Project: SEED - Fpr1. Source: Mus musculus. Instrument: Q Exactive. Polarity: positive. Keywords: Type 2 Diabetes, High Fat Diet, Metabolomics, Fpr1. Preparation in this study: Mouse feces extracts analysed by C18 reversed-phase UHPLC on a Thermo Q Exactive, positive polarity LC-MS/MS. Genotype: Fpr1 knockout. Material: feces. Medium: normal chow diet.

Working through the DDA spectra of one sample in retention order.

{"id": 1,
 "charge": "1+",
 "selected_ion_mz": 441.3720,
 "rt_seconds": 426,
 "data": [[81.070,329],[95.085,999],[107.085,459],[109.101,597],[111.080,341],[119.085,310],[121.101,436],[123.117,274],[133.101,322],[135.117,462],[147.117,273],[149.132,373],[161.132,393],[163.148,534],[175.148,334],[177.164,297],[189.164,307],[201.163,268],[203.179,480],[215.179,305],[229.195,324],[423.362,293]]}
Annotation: The ion is C30H49O2+. Class: Prenol lipids. Confidence 1.00.
Peak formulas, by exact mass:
81.070 C6H9+
95.085 C7H11+
107.085 C8H11+
109.101 C8H13+
111.080 C7H11O+
119.085 C9H11+
121.101 C9H13+
123.117 C9H15+
133.101 C10H13+
135.117 C10H15+
147.117 C11H15+
149.132 C11H17+
161.132 C12H17+
163.148 C12H19+
175.148 C13H19+
177.164 C13H21+
189.164 C14H21+
201.163 C15H21+
203.179 C15H23+
215.179 C16H23+
229.195 C17H25+
423.362 C30H47O+ loss of H2O

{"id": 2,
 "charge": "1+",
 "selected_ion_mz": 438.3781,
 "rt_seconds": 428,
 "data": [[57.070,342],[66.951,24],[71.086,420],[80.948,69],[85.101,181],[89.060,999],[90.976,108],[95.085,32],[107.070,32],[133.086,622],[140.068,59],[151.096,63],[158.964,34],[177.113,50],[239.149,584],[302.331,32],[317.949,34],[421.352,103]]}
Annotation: C23H52NO6+; most likely C23H48O6 as [M+NH4]+. No structure assigned. Class: Organooxygen compounds. Confidence 0.97.
Peak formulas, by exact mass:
57.070 C4H9+
71.086 C5H11+
85.101 C6H13+
151.096 C6H15O4+
239.149 C10H23O6+
421.352 C23H49O6+ loss of NH3
Chance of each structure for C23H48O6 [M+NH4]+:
2-[2-[2-[2-(2-tridecoxyethoxy)ethoxy]ethoxy]ethoxy]ethanol, CCCCCCCCCCCCCOCCOCCOCCOCCOCCO: 30%
something else: 70%

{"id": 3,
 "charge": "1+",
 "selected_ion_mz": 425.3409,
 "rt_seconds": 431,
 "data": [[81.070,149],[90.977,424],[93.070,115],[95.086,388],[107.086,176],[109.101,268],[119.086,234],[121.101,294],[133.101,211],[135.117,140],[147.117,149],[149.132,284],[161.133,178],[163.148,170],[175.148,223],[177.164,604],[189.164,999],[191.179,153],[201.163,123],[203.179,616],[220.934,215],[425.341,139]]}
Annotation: The ion is C29H45O2+. Class: Prenol lipids. Confidence 1.00.
Peak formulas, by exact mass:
81.070 C6H9+
93.070 C7H9+
95.086 C7H11+
107.086 C8H11+
109.101 C8H13+
119.086 C9H11+
121.101 C9H13+
133.101 C10H13+
135.117 C10H15+
147.117 C11H15+
149.132 C11H17+
161.133 C12H17+
163.148 C12H19+
175.148 C13H19+
177.164 C13H21+
189.164 C14H21+
191.179 C14H23+
201.163 C15H21+
203.179 C15H23+
425.341 C29H45O2+ (precursor)

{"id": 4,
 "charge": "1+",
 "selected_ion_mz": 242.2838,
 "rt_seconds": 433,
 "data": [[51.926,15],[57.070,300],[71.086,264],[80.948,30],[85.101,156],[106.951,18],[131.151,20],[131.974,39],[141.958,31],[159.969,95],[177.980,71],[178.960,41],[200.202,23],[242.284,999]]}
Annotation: The ion is C16H36N+. Class: Organonitrogen compounds. Confidence 1.00.
Peak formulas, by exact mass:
57.070 C4H9+
71.086 C5H11+
85.101 C6H13+
242.284 C16H36N+ (precursor)

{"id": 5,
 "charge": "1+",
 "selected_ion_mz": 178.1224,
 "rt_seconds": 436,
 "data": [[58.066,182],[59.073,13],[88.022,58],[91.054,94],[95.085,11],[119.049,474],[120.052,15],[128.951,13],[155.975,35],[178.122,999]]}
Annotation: The ion is C11H16NO+. Class: Benzene and substituted derivatives. Confidence 1.00.
Peak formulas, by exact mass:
58.066 C3H8N+
91.054 C7H7+ loss of C4H9NO
119.049 C8H7O+ loss of C3H9N
178.122 C11H16NO+ (precursor)
Chance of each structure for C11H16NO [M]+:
(3-formylphenyl)methyl-trimethylazanium, C[N+](C)(C)Cc1cccc(C=O)c1: 34%
(2-formylphenyl)methyl-trimethylazanium, C[N+](C)(C)Cc1ccccc1C=O: 27%
trimethyl(phenacyl)azanium, C[N+](C)(C)CC(=O)c1ccccc1: 16%
(4-formylphenyl)methyl-trimethylazanium, C[N+](C)(C)Cc1ccc(C=O)cc1: 4%
something else: 19%

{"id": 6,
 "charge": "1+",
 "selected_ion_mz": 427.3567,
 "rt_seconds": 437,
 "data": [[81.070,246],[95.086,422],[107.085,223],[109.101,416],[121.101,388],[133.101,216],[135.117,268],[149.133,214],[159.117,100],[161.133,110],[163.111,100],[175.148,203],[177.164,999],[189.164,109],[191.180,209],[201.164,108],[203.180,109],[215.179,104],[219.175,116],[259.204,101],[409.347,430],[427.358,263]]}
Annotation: C29H47O2+; most likely C29H46O2 as [M+H]+. No structure assigned. Confidence 0.86.
Peak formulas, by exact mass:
81.070 C6H9+
95.086 C7H11+
107.085 C8H11+
109.101 C8H13+
121.101 C9H13+
133.101 C10H13+
135.117 C10H15+
149.133 C11H17+
159.117 C12H15+
161.133 C12H17+
175.148 C13H19+
177.164 C13H21+
189.164 C14H21+
191.180 C14H23+
201.164 C15H21+
203.180 C15H23+
215.179 C16H23+
219.175 C15H23O+
409.347 C29H45O+ loss of H2O
427.358 C29H47O2+ (precursor)
Chance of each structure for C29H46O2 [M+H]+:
CC1CCC2(C)CCC3(C)C(CC(=O)C4C5(C)CCC(=O)C(C)(C)C5CCC43C)C2C1: 6%
CC1C(O)CCC2(C)C1CCC1(C)C2CC=C2C3CC(C)(C)CCC3(C=O)CCC21C: 5%
CC1(C)CCC2(O)CCC3(C)C(=CCC4C5(C)CCC(=O)C(C)(C)C5CCC43C)C2C1: 4%
something else: 85%

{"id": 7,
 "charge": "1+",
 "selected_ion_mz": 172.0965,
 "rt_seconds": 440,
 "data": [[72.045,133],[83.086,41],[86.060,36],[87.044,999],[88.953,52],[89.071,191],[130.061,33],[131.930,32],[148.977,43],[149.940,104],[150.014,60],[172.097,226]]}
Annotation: The ion is C8H14NO3+. Confidence 0.91.
Peak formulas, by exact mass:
72.045 C3H6NO+
83.086 C6H11+ loss of C2H3NO3
87.044 C4H7O2+ loss of C4H7NO
172.097 C8H14NO3+ (precursor)

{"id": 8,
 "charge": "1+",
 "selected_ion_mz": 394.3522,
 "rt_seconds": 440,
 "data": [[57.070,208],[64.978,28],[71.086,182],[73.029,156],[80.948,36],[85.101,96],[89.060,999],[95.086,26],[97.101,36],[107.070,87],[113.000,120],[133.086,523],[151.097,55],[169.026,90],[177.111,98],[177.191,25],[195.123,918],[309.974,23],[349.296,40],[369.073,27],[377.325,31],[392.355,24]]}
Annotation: C21H48NO5+; most likely C21H44O5 as [M+NH4]+. No structure assigned. Class: Organooxygen compounds. Confidence 0.96.
Peak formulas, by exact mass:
57.070 C4H9+
71.086 C5H11+
73.029 C3H5O2+
85.101 C6H13+
107.070 C4H11O3+
151.097 C6H15O4+
195.123 C8H19O5+
Chance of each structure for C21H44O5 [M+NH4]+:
2-[2-[2-(2-tridecoxyethoxy)ethoxy]ethoxy]ethanol, CCCCCCCCCCCCCOCCOCCOCCOCCO: 30%
2-[2-[2-[2-(11-methyldodecoxy)ethoxy]ethoxy]ethoxy]ethanol, CC(C)CCCCCCCCCCOCCOCCOCCOCCO: 5%
something else: 65%

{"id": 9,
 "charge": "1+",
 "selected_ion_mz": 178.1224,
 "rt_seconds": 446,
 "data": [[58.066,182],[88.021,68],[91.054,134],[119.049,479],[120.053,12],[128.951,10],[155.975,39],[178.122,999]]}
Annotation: The ion is C11H16NO+. Class: Benzene and substituted derivatives. Confidence 1.00.
Peak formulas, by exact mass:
58.066 C3H8N+
91.054 C7H7+ loss of C4H9NO
119.049 C8H7O+ loss of C3H9N
178.122 C11H16NO+ (precursor)
Chance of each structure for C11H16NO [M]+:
(3-formylphenyl)methyl-trimethylazanium, C[N+](C)(C)Cc1cccc(C=O)c1: 34%
(2-formylphenyl)methyl-trimethylazanium, C[N+](C)(C)Cc1ccccc1C=O: 27%
trimethyl(phenacyl)azanium, C[N+](C)(C)CC(=O)c1ccccc1: 16%
(4-formylphenyl)methyl-trimethylazanium, C[N+](C)(C)Cc1ccc(C=O)cc1: 4%
something else: 19%

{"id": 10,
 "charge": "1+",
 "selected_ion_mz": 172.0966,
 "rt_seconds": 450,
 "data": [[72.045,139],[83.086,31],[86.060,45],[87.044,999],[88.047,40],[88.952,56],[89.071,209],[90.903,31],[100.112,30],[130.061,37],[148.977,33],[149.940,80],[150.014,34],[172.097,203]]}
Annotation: The ion is C8H14NO3+. Confidence 0.91.
Peak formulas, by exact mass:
72.045 C3H6NO+
86.060 C4H8NO+ loss of C4H6O2
87.044 C4H7O2+ loss of C4H7NO
172.097 C8H14NO3+ (precursor)

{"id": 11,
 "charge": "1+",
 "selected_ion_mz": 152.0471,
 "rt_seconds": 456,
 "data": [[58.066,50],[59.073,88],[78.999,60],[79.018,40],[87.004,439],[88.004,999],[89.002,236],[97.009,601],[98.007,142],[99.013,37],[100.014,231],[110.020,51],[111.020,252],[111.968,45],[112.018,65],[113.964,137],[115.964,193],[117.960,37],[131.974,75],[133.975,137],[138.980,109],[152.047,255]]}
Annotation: No annotation.

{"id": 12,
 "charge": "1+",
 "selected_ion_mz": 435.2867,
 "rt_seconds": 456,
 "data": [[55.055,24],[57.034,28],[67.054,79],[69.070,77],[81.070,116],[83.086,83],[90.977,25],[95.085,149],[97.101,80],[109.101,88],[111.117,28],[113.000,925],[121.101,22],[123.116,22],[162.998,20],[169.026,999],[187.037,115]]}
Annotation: C22H44O6P+; most likely C22H43O6P as [M+H]+. No structure assigned. Confidence 0.98.
Peak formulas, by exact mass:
67.054 C5H7+
69.070 C5H9+
81.070 C6H9+
83.086 C6H11+
95.085 C7H11+
97.101 C7H13+
109.101 C8H13+
113.000 CH6O4P+
169.026 C4H10O5P+
187.037 C4H12O6P+
Chance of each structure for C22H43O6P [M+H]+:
CCCCCCCCC=CCCCCCCC=COCC(O)COP(=O)(O)OC (in silico): 15%
something else: 85%

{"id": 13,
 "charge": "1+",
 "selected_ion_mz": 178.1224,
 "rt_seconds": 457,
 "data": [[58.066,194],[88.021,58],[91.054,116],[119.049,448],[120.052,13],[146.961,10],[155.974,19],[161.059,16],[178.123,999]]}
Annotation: The ion is C11H16NO+. Class: Benzene and substituted derivatives. Confidence 1.00.
Peak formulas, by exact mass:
58.066 C3H8N+
91.054 C7H7+ loss of C4H9NO
119.049 C8H7O+ loss of C3H9N
178.123 C11H16NO+ (precursor)
Chance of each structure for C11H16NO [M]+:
(3-formylphenyl)methyl-trimethylazanium, C[N+](C)(C)Cc1cccc(C=O)c1: 34%
(2-formylphenyl)methyl-trimethylazanium, C[N+](C)(C)Cc1ccccc1C=O: 27%
trimethyl(phenacyl)azanium, C[N+](C)(C)CC(=O)c1ccccc1: 16%
(4-formylphenyl)methyl-trimethylazanium, C[N+](C)(C)Cc1ccc(C=O)cc1: 4%
something else: 19%

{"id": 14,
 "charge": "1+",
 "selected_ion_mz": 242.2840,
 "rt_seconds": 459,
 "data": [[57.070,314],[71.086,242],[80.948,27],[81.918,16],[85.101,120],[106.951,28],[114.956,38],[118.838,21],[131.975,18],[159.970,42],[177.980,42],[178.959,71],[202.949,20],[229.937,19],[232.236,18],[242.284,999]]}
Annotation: The ion is C16H36N+. Class: Organonitrogen compounds. Confidence 1.00.
Peak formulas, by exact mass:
57.070 C4H9+
71.086 C5H11+
85.101 C6H13+
242.284 C16H36N+ (precursor)

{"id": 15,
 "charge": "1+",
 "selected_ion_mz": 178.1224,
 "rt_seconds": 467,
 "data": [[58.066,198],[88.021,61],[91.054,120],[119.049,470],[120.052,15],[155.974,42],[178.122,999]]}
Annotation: The ion is C11H16NO+. Class: Benzene and substituted derivatives. Confidence 1.00.
Peak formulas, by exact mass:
58.066 C3H8N+
91.054 C7H7+ loss of C4H9NO
119.049 C8H7O+ loss of C3H9N
178.122 C11H16NO+ (precursor)
Chance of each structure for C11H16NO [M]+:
(3-formylphenyl)methyl-trimethylazanium, C[N+](C)(C)Cc1cccc(C=O)c1: 34%
(2-formylphenyl)methyl-trimethylazanium, C[N+](C)(C)Cc1ccccc1C=O: 27%
trimethyl(phenacyl)azanium, C[N+](C)(C)CC(=O)c1ccccc1: 16%
(4-formylphenyl)methyl-trimethylazanium, C[N+](C)(C)Cc1ccc(C=O)cc1: 4%
something else: 19%

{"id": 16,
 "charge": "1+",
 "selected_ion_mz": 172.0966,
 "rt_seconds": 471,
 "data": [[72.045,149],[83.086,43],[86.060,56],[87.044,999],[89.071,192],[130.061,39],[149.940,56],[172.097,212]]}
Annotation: The ion is C8H14NO3+. Confidence 0.91.
Peak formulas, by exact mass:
72.045 C3H6NO+
83.086 C6H11+ loss of C2H3NO3
86.060 C4H8NO+ loss of C4H6O2
87.044 C4H7O2+ loss of C4H7NO
172.097 C8H14NO3+ (precursor)

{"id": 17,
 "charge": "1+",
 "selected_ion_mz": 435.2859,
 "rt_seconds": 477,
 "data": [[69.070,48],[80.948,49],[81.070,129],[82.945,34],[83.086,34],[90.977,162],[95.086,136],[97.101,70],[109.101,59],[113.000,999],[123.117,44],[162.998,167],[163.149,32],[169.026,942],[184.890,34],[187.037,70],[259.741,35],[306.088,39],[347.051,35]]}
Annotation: C22H44O6P+; most likely C22H43O6P as [M+H]+. No structure assigned. Confidence 0.95.
Peak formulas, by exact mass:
69.070 C5H9+
81.070 C6H9+
95.086 C7H11+
97.101 C7H13+
109.101 C8H13+
113.000 CH6O4P+
123.117 C9H15+
169.026 C4H10O5P+
187.037 C4H12O6P+
Chance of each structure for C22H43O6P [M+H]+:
CCCCCCCCC=CCCCCCCC=COCC(O)COP(=O)(O)OC (in silico): 15%
something else: 85%

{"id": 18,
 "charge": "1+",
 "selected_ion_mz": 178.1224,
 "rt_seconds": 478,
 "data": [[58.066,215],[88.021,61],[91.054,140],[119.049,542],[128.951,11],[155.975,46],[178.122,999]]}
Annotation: The ion is C11H16NO+. Class: Benzene and substituted derivatives. Confidence 1.00.
Peak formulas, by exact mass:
58.066 C3H8N+
91.054 C7H7+ loss of C4H9NO
119.049 C8H7O+ loss of C3H9N
178.122 C11H16NO+ (precursor)
Chance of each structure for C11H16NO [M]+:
(3-formylphenyl)methyl-trimethylazanium, C[N+](C)(C)Cc1cccc(C=O)c1: 34%
(2-formylphenyl)methyl-trimethylazanium, C[N+](C)(C)Cc1ccccc1C=O: 27%
trimethyl(phenacyl)azanium, C[N+](C)(C)CC(=O)c1ccccc1: 16%
(4-formylphenyl)methyl-trimethylazanium, C[N+](C)(C)Cc1ccc(C=O)cc1: 4%
something else: 19%

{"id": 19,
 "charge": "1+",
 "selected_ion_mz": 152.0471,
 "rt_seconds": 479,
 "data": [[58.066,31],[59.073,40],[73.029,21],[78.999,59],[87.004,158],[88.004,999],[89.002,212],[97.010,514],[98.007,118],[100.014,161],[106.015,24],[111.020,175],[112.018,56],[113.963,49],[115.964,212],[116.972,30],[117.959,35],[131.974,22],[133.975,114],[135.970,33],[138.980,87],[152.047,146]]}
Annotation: Not annotated.

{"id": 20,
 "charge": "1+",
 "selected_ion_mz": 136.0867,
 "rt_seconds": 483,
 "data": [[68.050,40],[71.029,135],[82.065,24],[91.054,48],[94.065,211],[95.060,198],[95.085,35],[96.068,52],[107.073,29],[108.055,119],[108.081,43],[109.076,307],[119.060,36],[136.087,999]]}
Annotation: The ion is C7H10N3+. Confidence 1.00.
Peak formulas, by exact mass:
68.050 C4H6N+ loss of C3H4N2
82.065 C5H8N+ loss of C2H2N2
94.065 C6H8N+ loss of CH2N2
95.060 C5H7N2+ loss of C2H3N
108.055 C5H6N3+ loss of C2H4
109.076 C6H9N2+ loss of HCN
119.060 C7H7N2+ loss of NH3
136.087 C7H10N3+ (precursor)

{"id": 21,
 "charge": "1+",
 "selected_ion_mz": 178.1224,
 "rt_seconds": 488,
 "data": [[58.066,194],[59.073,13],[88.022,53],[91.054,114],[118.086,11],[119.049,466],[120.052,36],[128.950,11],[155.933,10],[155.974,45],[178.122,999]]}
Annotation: The ion is C11H16NO+. Class: Benzene and substituted derivatives. Confidence 1.00.
Peak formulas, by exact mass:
58.066 C3H8N+
91.054 C7H7+ loss of C4H9NO
119.049 C8H7O+ loss of C3H9N
178.122 C11H16NO+ (precursor)
Chance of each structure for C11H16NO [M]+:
(3-formylphenyl)methyl-trimethylazanium, C[N+](C)(C)Cc1cccc(C=O)c1: 34%
(2-formylphenyl)methyl-trimethylazanium, C[N+](C)(C)Cc1ccccc1C=O: 27%
trimethyl(phenacyl)azanium, C[N+](C)(C)CC(=O)c1ccccc1: 16%
(4-formylphenyl)methyl-trimethylazanium, C[N+](C)(C)Cc1ccc(C=O)cc1: 4%
something else: 19%

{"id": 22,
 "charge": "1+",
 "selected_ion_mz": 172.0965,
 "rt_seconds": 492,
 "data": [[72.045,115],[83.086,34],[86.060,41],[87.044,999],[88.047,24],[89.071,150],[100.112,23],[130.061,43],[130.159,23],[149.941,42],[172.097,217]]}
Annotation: The ion is C8H14NO3+. Confidence 0.91.
Peak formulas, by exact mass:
72.045 C3H6NO+
86.060 C4H8NO+ loss of C4H6O2
87.044 C4H7O2+ loss of C4H7NO
172.097 C8H14NO3+ (precursor)

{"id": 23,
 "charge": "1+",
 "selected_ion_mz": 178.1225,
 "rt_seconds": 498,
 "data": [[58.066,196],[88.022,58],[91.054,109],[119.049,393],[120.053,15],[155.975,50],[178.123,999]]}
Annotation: The ion is C11H16NO+. Class: Benzene and substituted derivatives. Confidence 1.00.
Peak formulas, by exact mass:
58.066 C3H8N+
91.054 C7H7+ loss of C4H9NO
119.049 C8H7O+ loss of C3H9N
178.123 C11H16NO+ (precursor)
Chance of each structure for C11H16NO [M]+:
(3-formylphenyl)methyl-trimethylazanium, C[N+](C)(C)Cc1cccc(C=O)c1: 34%
(2-formylphenyl)methyl-trimethylazanium, C[N+](C)(C)Cc1ccccc1C=O: 27%
trimethyl(phenacyl)azanium, C[N+](C)(C)CC(=O)c1ccccc1: 16%
(4-formylphenyl)methyl-trimethylazanium, C[N+](C)(C)Cc1ccc(C=O)cc1: 4%
something else: 19%

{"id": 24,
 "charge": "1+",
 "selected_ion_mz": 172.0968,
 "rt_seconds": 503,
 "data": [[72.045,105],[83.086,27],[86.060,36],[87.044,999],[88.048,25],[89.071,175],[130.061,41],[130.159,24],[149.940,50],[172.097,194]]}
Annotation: The ion is C8H14NO3+. Confidence 0.91.
Peak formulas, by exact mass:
72.045 C3H6NO+
87.044 C4H7O2+ loss of C4H7NO
172.097 C8H14NO3+ (precursor)

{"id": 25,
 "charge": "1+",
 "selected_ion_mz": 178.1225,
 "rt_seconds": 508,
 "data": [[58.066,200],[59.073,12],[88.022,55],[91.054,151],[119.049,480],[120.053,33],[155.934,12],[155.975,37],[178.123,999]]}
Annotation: The ion is C11H16NO+. Class: Benzene and substituted derivatives. Confidence 1.00.
Peak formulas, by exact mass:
58.066 C3H8N+
91.054 C7H7+ loss of C4H9NO
119.049 C8H7O+ loss of C3H9N
178.123 C11H16NO+ (precursor)
Chance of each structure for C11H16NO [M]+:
(3-formylphenyl)methyl-trimethylazanium, C[N+](C)(C)Cc1cccc(C=O)c1: 34%
(2-formylphenyl)methyl-trimethylazanium, C[N+](C)(C)Cc1ccccc1C=O: 27%
trimethyl(phenacyl)azanium, C[N+](C)(C)CC(=O)c1ccccc1: 16%
(4-formylphenyl)methyl-trimethylazanium, C[N+](C)(C)Cc1ccc(C=O)cc1: 4%
something else: 19%
